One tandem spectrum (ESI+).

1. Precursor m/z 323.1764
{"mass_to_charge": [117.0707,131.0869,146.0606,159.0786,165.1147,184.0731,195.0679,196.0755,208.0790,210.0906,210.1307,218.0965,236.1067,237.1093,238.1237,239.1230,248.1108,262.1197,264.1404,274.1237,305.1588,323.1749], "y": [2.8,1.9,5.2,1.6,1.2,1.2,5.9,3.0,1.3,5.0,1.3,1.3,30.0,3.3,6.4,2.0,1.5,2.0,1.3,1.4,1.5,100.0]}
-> Fragment formulas: 238.1237 C16H16NO+, 236.1067 C16H14NO+, 210.0906 C14H12NO+, 146.0606 C9H8NO+. [M+H]+ of C20H22N2O2. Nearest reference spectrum Gelsemine, C=CC12CN(C)C3C4COC(CC41)C1(C(=O)Nc4ccccc41)C32; the fit is partial, so an isomer is as likely. Observed at 2.3 min.

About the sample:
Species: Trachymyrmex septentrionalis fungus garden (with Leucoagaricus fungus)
Instrument: maXis
Sample metadata: setting: North Carolina (colony collection site); material: fungus garden; latitude and longitude as deposited: 34.68 N, 78.60 W; health: healthy; method: UPLC C18 reversed phase, maXis Q-TOF, ESI positive; extract: dichloromethane-methanol 2:1
Project: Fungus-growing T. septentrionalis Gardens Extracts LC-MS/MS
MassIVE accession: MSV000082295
